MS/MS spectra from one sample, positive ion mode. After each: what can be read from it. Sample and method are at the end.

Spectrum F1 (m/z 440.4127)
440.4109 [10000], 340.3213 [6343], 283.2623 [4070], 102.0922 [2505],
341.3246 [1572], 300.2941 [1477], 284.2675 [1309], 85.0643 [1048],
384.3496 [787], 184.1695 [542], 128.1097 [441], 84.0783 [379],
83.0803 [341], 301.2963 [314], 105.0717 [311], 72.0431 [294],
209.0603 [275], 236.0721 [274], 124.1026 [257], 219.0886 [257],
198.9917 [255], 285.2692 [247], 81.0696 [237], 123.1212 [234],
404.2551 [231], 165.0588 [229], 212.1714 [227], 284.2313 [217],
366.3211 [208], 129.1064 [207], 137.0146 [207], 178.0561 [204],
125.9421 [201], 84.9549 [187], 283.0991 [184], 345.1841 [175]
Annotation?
C27H54NO3+; most likely C27H53NO3 as [M+H]+. No structure assigned. Retention 244 s.
Structure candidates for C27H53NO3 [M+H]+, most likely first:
- 0.20 CCCCCCCCCCCCCCCC(=O)OCCN1C(C)(C)CC(O)CC1(C)C (in silico)
- 0.80 not listed

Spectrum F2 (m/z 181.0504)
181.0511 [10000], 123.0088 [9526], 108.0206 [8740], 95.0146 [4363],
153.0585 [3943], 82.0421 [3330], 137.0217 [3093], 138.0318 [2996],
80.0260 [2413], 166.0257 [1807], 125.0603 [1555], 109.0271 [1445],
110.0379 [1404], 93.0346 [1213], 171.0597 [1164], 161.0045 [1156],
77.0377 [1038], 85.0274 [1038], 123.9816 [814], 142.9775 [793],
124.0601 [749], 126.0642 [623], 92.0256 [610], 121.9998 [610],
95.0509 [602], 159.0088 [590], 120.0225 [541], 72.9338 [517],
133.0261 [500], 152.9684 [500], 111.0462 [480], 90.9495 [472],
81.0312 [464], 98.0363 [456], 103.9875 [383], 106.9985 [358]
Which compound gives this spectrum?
Composition C9H9O4+; not identified further. Retention 136 s.

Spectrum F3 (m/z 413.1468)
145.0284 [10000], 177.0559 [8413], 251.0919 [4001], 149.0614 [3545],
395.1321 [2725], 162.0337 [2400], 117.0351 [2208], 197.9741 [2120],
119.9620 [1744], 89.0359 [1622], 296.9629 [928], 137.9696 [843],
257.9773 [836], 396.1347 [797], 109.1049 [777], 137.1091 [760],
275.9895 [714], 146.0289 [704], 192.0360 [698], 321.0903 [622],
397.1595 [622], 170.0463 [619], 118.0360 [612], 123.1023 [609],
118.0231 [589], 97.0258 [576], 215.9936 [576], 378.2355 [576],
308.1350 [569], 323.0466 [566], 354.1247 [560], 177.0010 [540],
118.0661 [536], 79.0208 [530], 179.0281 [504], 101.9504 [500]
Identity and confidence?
[M+H]+ of C19H24O10: Cnidioside B methyl ester, COC(=O)CCc1cc2ccoc2c(OC)c1OC1OC(CO)C(O)C(O)C1O, or an isomer much like it. Likely class: Organooxygen compounds. Retention 133 s.
Structure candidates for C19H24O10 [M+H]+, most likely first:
- 1.00 Cnidioside B methyl ester, COC(=O)CCc1cc2ccoc2c(OC)c1OC1OC(CO)C(O)C(O)C1O
- 0.00 not listed

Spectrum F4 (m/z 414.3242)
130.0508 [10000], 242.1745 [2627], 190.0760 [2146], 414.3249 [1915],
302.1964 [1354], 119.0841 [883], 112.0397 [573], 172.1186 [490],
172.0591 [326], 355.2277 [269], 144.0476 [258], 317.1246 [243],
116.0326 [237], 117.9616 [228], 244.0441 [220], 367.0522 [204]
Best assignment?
C23H44NO5+; most likely C23H43NO5 as [M+H]+. No structure assigned. Retention 292 s.

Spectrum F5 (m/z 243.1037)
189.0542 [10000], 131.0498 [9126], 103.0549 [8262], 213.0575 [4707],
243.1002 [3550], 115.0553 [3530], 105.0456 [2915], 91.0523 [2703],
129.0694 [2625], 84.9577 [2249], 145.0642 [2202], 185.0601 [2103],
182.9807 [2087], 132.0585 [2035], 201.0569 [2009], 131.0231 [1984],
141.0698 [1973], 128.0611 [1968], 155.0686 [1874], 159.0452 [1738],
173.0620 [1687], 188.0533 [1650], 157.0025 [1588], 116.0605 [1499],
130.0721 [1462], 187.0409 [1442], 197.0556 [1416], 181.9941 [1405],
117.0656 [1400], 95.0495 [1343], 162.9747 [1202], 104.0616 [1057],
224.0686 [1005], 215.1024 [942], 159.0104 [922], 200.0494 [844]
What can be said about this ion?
Composition C15H15O3+; not identified further. Likely class: Coumarins and derivatives. Retention 167 s.
Structure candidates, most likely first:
- 0.07 Auraptenol, C=C(C)C(O)Cc1c(OC)ccc2ccc(=O)oc12 as [M+H-H2O]+
- 0.03 8-(2,3-dihydroxypentyl)-7-methoxychromen-2-one, CCC(O)C(O)Cc1c(OC)ccc2ccc(=O)oc12 as [M+H-2H2O]+
- 0.90 not listed

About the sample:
Mass spectrometer: Maxis II HD Bruker q-TOF
Run type: standard
Project: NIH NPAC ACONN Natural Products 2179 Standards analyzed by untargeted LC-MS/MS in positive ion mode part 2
